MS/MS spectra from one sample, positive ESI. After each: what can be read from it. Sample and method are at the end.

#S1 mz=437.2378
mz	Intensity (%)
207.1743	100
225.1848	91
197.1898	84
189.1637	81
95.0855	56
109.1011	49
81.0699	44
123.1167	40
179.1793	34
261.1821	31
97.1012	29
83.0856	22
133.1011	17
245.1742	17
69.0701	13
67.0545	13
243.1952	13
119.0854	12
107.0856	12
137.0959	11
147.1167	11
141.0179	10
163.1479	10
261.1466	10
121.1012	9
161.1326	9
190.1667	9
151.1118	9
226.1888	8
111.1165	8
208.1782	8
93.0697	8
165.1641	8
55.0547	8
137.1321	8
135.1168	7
Likely formula C20H36O10 ([M+H]+, ion C20H37O10+). Class: Fatty Acyls. (p = 0.97). Retention time: 253 s.
Fragment ions: 55.0547 C4H7+; 67.0545 C5H7+; 69.0701 C5H9+; 81.0699 C6H9+; 83.0856 C6H11+; 93.0697 C7H9+; 95.0855 C7H11+; 97.1012 C7H13+; 107.0856 C8H11+; 109.1011 C8H13+; 111.1165 C8H15+; 119.0854 C9H11+; 121.1012 C9H13+; 123.1167 C9H15+; 133.1011 C10H13+; 135.1168 C10H15+; 137.0959 C9H13O+; 137.1321 C10H17+; 141.0179 C6H5O4+; 147.1167 C11H15+; 151.1118 C10H15O+; 161.1326 C12H17+; 163.1479 C12H19+; 165.1641 C12H21+; 179.1793 C13H23+; 189.1637 C14H21+; 197.1898 C13H25O+; 207.1743 C14H23O+; 225.1848 C14H25O2+; 243.1952 C14H27O3+; 245.1742 C13H25O4+

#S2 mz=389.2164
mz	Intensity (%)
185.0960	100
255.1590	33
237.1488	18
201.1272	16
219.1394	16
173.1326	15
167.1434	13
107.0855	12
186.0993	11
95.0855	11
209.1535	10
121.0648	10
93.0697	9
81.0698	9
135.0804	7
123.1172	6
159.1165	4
Likely formula C19H32O8 ([M+H]+, ion C19H33O8+). (p = 0.92). Retention time: 254 s.
Fragment ions: 81.0698 C6H9+; 93.0697 C7H9+; 95.0855 C7H11+; 107.0855 C8H11+; 121.0648 C8H9O+; 123.1172 C9H15+; 135.0804 C9H11O+; 159.1165 C12H15+; 167.1434 C11H19O+; 173.1326 C13H17+; 185.0960 C13H13O+; 201.1272 C14H17O+; 209.1535 C13H21O2+; 237.1488 C14H21O3+; 255.1590 C14H23O4+

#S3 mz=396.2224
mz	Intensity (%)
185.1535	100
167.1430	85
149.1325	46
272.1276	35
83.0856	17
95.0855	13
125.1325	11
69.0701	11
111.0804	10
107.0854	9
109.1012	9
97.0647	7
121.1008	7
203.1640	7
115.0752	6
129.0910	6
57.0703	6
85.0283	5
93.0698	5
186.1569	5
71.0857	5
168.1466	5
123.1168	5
Likely formula C17H30O9 ([M+NH4]+, ion C17H34NO9+). (p = 0.98). Retention time: 254 s.
Fragment ions: 57.0703 C4H9+; 69.0701 C5H9+; 71.0857 C5H11+; 83.0856 C6H11+; 85.0283 C4H5O2+; 93.0698 C7H9+; 95.0855 C7H11+; 97.0647 C6H9O+; 107.0854 C8H11+; 109.1012 C8H13+; 111.0804 C7H11O+; 115.0752 C6H11O2+; 121.1008 C9H13+; 123.1168 C9H15+; 125.1325 C9H17+; 129.0910 C7H13O2+; 149.1325 C11H17+; 167.1430 C11H19O+; 185.1535 C11H21O2+; 203.1640 C11H23O3+

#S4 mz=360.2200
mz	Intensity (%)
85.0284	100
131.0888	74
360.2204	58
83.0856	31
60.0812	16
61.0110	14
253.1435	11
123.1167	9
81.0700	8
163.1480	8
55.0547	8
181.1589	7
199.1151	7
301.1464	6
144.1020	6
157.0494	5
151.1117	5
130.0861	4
Ion C18H34NO4S+; neutral C18H33NO4S, RDBE 3; structure open. Retention time: 253 s.
Fragment ions: 55.0547 C4H7+; 60.0812 C3H10N+; 61.0110 C2H5S+; 81.0700 C6H9+; 83.0856 C6H11+; 85.0284 C4H5O2+; 123.1167 C9H15+; 130.0861 C6H12NO2+; 131.0888 C7H15S+; 144.1020 C7H14NO2+; 151.1117 C10H15O+; 157.0494 C7H9O4+; 163.1480 C12H19+; 181.1589 C12H21O+; 199.1151 C11H19OS+; 253.1435 C14H21O4+; 301.1464 C15H25O4S+ (loss of C3H9N); 360.2204 C18H34NO4S+ (precursor)

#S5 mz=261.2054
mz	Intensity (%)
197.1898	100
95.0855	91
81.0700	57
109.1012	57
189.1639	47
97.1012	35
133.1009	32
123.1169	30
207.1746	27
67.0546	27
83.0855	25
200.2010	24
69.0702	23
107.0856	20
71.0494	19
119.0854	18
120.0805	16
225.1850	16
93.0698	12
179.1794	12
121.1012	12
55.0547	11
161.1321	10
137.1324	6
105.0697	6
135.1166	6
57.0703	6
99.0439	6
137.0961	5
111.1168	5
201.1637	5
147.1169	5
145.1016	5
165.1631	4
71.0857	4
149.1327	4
Level 4: C14H29O4+. Retention time: 254 s.
Fragment ions: 55.0547 C4H7+; 57.0703 C4H9+; 67.0546 C5H7+; 69.0702 C5H9+; 71.0494 C4H7O+; 71.0857 C5H11+; 81.0700 C6H9+; 83.0855 C6H11+; 93.0698 C7H9+; 95.0855 C7H11+; 97.1012 C7H13+; 99.0439 C5H7O2+; 105.0697 C8H9+; 107.0856 C8H11+; 109.1012 C8H13+; 111.1168 C8H15+; 119.0854 C9H11+; 121.1012 C9H13+; 123.1169 C9H15+; 133.1009 C10H13+; 135.1166 C10H15+; 137.0961 C9H13O+; 137.1324 C10H17+; 145.1016 C11H13+; 147.1169 C11H15+; 149.1327 C11H17+; 161.1321 C12H17+; 165.1631 C12H21+ (loss of C2H8O4); 179.1794 C13H23+ (loss of CH6O4); 189.1639 C14H21+ (loss of H8O4); 197.1898 C13H25O+ (loss of CH2O2 + H2O); 207.1746 C14H23O+ (loss of 3 H2O); 225.1850 C14H25O2+ (loss of 2 H2O)

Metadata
Organism: Homo sapiens
Mass spectrometer: Q Exactive
Preparation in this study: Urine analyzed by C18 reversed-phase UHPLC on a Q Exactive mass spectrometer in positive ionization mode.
Sample: method: C18 RP-UHPLC positive mode, Q Exactive; material: urine; clinical group: type 1 diabetes
Title: SEED Grants - - Urine
